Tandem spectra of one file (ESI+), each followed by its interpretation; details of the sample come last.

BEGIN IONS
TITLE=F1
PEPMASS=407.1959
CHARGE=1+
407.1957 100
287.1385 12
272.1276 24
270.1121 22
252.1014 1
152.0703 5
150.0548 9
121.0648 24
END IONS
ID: Best ion formula, uncertain: C24H27N2O4+. (p = 0.86). Observed at 1.9 min.
Annotated peaks: 407.1957 C24H27N2O4+ precursor; 287.1385 C16H19N2O3+; 272.1276 C16H18NO3+; 270.1121 C16H16NO3+; 252.1014 C16H14NO2+; 152.0703 C8H10NO2+; 150.0548 C8H8NO2+; 121.0648 C8H9O+

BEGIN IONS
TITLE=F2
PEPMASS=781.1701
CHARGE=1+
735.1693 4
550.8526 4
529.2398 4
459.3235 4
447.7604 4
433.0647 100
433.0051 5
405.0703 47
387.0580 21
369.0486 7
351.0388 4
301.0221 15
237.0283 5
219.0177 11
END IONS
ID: Not annotated. Observed at 2.2 min.

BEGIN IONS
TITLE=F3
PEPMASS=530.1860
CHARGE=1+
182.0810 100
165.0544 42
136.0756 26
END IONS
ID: Precursor ion composition C23H32NO13+; no structure assigned. Observed at 2.2 min.
Annotated peaks: 182.0810 C9H12NO3+; 165.0544 C9H9O3+

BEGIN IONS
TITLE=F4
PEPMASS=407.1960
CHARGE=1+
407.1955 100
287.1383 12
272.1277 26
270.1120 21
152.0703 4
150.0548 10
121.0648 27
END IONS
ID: Best ion formula, uncertain: C24H27N2O4+. (p = 0.86). Observed at 2.2 min.
Annotated peaks: 407.1955 C24H27N2O4+ precursor; 287.1383 C16H19N2O3+; 272.1277 C16H18NO3+; 270.1120 C16H16NO3+; 152.0703 C8H10NO2+; 150.0548 C8H8NO2+; 121.0648 C8H9O+

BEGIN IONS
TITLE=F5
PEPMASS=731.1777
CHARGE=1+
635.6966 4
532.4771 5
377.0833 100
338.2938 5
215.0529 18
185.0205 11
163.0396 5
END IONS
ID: Ion formula C32H36NaO18+; adduct and structure open. (p = 0.98). Observed at 2.9 min.
Annotated peaks: 377.0833 C16H18NaO9+; 215.0529 C7H12NaO6+; 185.0205 C9H6NaO3+; 163.0396 C9H7O3+

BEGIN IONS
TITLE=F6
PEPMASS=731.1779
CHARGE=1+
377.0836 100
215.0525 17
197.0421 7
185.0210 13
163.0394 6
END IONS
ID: Ion formula C32H36NaO18+; adduct and structure open. (p = 0.98). Observed at 2.9 min.
Annotated peaks: 377.0836 C16H18NaO9+; 215.0525 C7H12NaO6+; 197.0421 C7H10NaO5+; 185.0210 C9H6NaO3+; 163.0394 C9H7O3+

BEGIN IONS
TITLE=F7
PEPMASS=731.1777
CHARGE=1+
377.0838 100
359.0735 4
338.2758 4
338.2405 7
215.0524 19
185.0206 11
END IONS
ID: Ion formula C32H36NaO18+; adduct and structure open. (p = 0.98). Observed at 2.9 min.
Annotated peaks: 377.0838 C16H18NaO9+; 359.0735 C16H16NaO8+; 215.0524 C7H12NaO6+; 185.0206 C9H6NaO3+

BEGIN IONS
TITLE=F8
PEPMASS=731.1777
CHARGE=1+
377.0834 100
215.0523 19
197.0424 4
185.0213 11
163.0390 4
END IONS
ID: Ion formula C32H36NaO18+; adduct and structure open. (p = 0.98). Observed at 3.2 min.
Annotated peaks: 377.0834 C16H18NaO9+; 215.0523 C7H12NaO6+; 197.0424 C7H10NaO5+; 185.0213 C9H6NaO3+; 163.0390 C9H7O3+

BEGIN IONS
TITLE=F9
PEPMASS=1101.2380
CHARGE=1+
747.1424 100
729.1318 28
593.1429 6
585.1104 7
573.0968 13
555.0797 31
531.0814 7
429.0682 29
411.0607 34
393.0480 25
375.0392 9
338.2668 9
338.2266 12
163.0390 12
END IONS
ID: No confident match or formula. Observed at 3.2 min.

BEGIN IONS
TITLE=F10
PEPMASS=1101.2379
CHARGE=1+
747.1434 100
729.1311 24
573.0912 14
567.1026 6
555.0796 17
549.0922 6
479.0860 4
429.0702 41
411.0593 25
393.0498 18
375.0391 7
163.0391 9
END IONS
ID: No annotation. Observed at 3.2 min.

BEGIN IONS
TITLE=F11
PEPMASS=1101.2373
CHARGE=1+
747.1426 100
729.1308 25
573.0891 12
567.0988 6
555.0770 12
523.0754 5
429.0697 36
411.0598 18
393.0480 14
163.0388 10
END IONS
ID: Not annotated. Observed at 3.2 min.

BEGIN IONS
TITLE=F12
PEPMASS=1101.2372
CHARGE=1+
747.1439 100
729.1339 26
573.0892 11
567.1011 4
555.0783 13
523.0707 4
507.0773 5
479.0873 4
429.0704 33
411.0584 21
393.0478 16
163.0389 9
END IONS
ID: No annotation. Observed at 3.2 min.

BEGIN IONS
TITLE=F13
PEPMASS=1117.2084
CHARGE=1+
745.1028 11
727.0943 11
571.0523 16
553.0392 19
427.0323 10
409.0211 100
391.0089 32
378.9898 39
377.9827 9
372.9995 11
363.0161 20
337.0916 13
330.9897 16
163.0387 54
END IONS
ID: No confident match or formula. Observed at 3.2 min.

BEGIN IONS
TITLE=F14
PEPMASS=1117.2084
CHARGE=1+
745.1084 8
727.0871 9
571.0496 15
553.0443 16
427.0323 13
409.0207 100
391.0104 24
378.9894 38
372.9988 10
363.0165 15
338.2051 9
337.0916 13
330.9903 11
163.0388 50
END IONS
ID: Unassigned. Observed at 3.3 min.

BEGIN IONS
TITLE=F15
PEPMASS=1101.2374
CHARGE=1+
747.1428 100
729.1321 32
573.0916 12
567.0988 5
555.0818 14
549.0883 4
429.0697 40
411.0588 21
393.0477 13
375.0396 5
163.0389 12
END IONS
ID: Unknown. Observed at 3.3 min.

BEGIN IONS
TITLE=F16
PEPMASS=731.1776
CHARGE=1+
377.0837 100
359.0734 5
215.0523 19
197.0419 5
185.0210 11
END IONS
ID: Ion formula C32H36NaO18+; adduct and structure open. (p = 0.98). Observed at 3.3 min.
Annotated peaks: 377.0837 C16H18NaO9+; 359.0734 C16H16NaO8+; 215.0523 C7H12NaO6+; 197.0419 C7H10NaO5+; 185.0210 C9H6NaO3+

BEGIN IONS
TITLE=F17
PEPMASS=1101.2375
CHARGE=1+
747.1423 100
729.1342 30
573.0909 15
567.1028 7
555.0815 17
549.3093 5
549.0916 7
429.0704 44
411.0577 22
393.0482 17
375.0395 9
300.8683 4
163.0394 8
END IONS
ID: Not annotated. Observed at 3.3 min.

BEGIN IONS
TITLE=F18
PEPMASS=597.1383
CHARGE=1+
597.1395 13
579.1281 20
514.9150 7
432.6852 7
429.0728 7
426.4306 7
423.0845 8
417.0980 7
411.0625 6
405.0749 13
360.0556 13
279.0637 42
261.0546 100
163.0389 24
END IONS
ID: No annotation. Observed at 3.3 min.

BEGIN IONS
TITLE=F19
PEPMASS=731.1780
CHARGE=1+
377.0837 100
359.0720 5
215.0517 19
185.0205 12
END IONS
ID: Ion formula C32H36NaO18+; adduct and structure open. (p = 0.98). Observed at 3.3 min.
Annotated peaks: 377.0837 C16H18NaO9+; 215.0517 C7H12NaO6+; 185.0205 C9H6NaO3+

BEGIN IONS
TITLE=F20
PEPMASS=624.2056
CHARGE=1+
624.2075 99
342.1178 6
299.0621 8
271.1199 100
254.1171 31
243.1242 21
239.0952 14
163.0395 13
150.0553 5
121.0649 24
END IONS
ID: Unknown. Observed at 3.3 min.

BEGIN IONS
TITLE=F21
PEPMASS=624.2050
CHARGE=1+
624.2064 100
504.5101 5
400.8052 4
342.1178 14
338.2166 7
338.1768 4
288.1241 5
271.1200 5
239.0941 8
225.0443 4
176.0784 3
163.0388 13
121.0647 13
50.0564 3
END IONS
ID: Not annotated. Observed at 3.5 min.

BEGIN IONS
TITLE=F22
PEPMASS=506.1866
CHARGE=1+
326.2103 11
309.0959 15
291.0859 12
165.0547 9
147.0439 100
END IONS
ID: C21H32NO13+; most likely C21H28O13 as [M+NH4]+. No structure assigned. Class: Cinnamic acids and derivatives. (p = 0.99). Observed at 3.5 min.
Annotated peaks: 165.0547 C9H9O3+; 147.0439 C9H7O2+

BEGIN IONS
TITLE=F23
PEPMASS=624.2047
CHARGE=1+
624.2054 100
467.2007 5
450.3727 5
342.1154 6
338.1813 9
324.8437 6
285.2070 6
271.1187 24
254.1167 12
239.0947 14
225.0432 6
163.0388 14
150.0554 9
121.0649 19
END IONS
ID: No annotation. Observed at 3.5 min.

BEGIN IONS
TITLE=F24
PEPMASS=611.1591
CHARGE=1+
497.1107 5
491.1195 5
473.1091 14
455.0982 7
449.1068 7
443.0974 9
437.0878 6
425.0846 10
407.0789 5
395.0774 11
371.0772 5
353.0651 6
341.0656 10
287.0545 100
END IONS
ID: Ion formula C27H31O16+; adduct and structure open. (p = 1.00). Observed at 3.6 min.
Annotated peaks: 491.1195 C23H23O12+; 473.1091 C23H21O11+; 449.1068 C21H21O11+; 443.0974 C22H19O10+; 371.0772 C19H15O8+; 353.0651 C19H13O7+; 341.0656 C18H13O7+; 287.0545 C15H11O6+

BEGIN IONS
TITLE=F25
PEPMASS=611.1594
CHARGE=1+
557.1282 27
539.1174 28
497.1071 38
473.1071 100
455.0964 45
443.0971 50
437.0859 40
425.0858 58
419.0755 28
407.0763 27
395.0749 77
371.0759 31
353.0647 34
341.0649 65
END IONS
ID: Ion formula C27H31O16+; adduct and structure open. (p = 1.00). Observed at 3.6 min.
Annotated peaks: 557.1282 C27H25O13+ loss of 3 H2O; 539.1174 C27H23O12+ loss of H8O4; 497.1071 C25H21O11+; 473.1071 C23H21O11+; 443.0971 C22H19O10+; 371.0759 C19H15O8+; 353.0647 C19H13O7+; 341.0649 C18H13O7+

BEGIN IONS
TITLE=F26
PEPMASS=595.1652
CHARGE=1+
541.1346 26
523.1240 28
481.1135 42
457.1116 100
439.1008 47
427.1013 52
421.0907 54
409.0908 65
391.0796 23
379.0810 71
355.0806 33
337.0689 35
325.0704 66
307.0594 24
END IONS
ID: [M+H]+ of Vicenin 2 (C27H30O15); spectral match. O=c1cc(-c2ccc(O)cc2)oc2c(C3OC(CO)C(O)C(O)C3O)c(O)c(C3OC(CO)C(O)C(O)C3O)c(O)c12. Observed at 3.6 min.
Annotated peaks: 541.1346 C27H25O12+ loss of 3 H2O; 523.1240 C27H23O11+ loss of H8O4; 481.1135 C25H21O10+; 457.1116 C23H21O10+; 427.1013 C22H19O9+; 355.0806 C19H15O7+; 325.0704 C18H13O6+; 307.0594 C18H11O5+

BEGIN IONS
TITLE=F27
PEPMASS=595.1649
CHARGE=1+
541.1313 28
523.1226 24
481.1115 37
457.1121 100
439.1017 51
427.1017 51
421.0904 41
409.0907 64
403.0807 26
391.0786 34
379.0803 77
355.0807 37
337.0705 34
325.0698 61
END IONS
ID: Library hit: Vicenin 2; C27H30O15; [M+H]+; O=c1cc(-c2ccc(O)cc2)oc2c(C3OC(CO)C(O)C(O)C3O)c(O)c(C3OC(CO)C(O)C(O)C3O)c(O)c12. A positional isomer or stereoisomer could give the same spectrum. Observed at 3.6 min.
Annotated peaks: 523.1226 C27H23O11+ loss of H8O4; 481.1115 C25H21O10+; 457.1121 C23H21O10+; 427.1017 C22H19O9+; 355.0807 C19H15O7+; 337.0705 C19H13O6+; 325.0698 C18H13O6+

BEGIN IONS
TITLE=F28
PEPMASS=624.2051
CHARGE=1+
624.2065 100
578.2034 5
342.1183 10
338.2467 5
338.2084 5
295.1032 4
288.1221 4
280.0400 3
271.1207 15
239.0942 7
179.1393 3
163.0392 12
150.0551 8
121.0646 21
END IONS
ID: No confident match or formula. Observed at 3.6 min.

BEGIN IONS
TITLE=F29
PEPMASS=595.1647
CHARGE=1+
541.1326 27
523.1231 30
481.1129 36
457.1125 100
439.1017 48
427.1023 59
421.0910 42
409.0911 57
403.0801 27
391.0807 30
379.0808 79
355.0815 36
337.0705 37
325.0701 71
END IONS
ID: Putatively Vicenin 2 (C27H30O15, [M+H]+): O=c1cc(-c2ccc(O)cc2)oc2c(C3OC(CO)C(O)C(O)C3O)c(O)c(C3OC(CO)C(O)C(O)C3O)c(O)c12. Observed at 3.7 min.
Annotated peaks: 541.1326 C27H25O12+ loss of 3 H2O; 523.1231 C27H23O11+ loss of H8O4; 481.1129 C25H21O10+; 457.1125 C23H21O10+; 427.1023 C22H19O9+; 355.0815 C19H15O7+; 337.0705 C19H13O6+; 325.0701 C18H13O6+

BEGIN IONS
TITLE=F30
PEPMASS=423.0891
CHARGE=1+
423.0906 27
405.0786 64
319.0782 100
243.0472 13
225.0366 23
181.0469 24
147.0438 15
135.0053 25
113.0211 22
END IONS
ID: C17H20NaO11+; most likely C17H20O11 as [M+Na]+. No structure assigned. (p = 0.75). Observed at 3.7 min.
Annotated peaks: 423.0906 C17H20NaO11+ precursor; 405.0786 C17H18NaO10+ loss of H2O; 319.0782 C14H16NaO7+; 243.0472 C8H12NaO7+; 225.0366 C8H10NaO6+; 181.0469 C7H10NaO4+; 147.0438 C9H7O2+; 135.0053 C5H4NaO3+; 113.0211 C3H6NaO3+

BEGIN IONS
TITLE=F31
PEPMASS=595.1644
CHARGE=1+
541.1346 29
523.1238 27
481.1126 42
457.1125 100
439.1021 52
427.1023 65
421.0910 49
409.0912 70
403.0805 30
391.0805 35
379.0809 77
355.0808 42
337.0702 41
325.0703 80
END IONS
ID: Putatively Vicenin 2 (C27H30O15, [M+H]+): O=c1cc(-c2ccc(O)cc2)oc2c(C3OC(CO)C(O)C(O)C3O)c(O)c(C3OC(CO)C(O)C(O)C3O)c(O)c12. Observed at 3.7 min.
Annotated peaks: 541.1346 C27H25O12+ loss of 3 H2O; 523.1238 C27H23O11+ loss of H8O4; 481.1126 C25H21O10+; 457.1125 C23H21O10+; 427.1023 C22H19O9+; 355.0808 C19H15O7+; 337.0702 C19H13O6+; 325.0703 C18H13O6+

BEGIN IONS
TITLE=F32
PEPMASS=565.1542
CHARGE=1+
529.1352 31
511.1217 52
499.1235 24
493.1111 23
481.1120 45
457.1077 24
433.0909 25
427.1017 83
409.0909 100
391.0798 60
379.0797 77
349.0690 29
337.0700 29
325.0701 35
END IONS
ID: Level 2: Isoschaftoside | C26H28O14 | [M+H]+ | O=c1cc(-c2ccc(O)cc2)oc2c(C3OC(CO)C(O)C(O)C3O)c(O)c(C3OCC(O)C(O)C3O)c(O)c12 Alternative with the same formula: Schaftoside (O=c1cc(-c2ccc(O)cc2)oc2c(C3OCC(O)C(O)C3O)c(O)c(C3OC(CO)C(O)C(O)C3O)c(O)c12). Observed at 3.7 min.
Annotated peaks: 529.1352 C26H25O12+ loss of 2 H2O; 499.1235 C25H23O11+ loss of CH6O3; 481.1120 C25H21O10+ loss of CH8O4; 433.0909 C24H17O8+; 427.1017 C22H19O9+; 337.0700 C19H13O6+; 325.0701 C18H13O6+

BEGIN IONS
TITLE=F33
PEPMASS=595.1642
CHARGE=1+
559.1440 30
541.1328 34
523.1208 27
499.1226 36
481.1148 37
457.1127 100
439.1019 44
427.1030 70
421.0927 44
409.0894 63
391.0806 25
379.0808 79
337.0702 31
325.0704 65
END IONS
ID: Level 2: Vicenin 2 | C27H30O15 | [M+H]+ | O=c1cc(-c2ccc(O)cc2)oc2c(C3OC(CO)C(O)C(O)C3O)c(O)c(C3OC(CO)C(O)C(O)C3O)c(O)c12 The spectrum does not separate it from 5,7-dihydroxy-3-(4-hydroxyphenyl)-6,8-bis[3,4,5-trihydroxy-6-(hydroxymethyl)oxan-2-yl]chromen-4-one (O=c1c(-c2ccc(O)cc2)coc2c(C3OC(CO)C(O)C(O)C3O)c(O)c(C3OC(CO)C(O)C(O)C3O)c(O)c12). Observed at 3.7 min.
Annotated peaks: 559.1440 C27H27O13+ loss of 2 H2O; 541.1328 C27H25O12+ loss of 3 H2O; 499.1226 C25H23O11+ loss of C2H8O4; 481.1148 C25H21O10+; 457.1127 C23H21O10+; 427.1030 C22H19O9+; 337.0702 C19H13O6+; 325.0704 C18H13O6+

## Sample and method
Organism: Thunbergia mysorensis
Acquired on: Orbitrap Fusion
Run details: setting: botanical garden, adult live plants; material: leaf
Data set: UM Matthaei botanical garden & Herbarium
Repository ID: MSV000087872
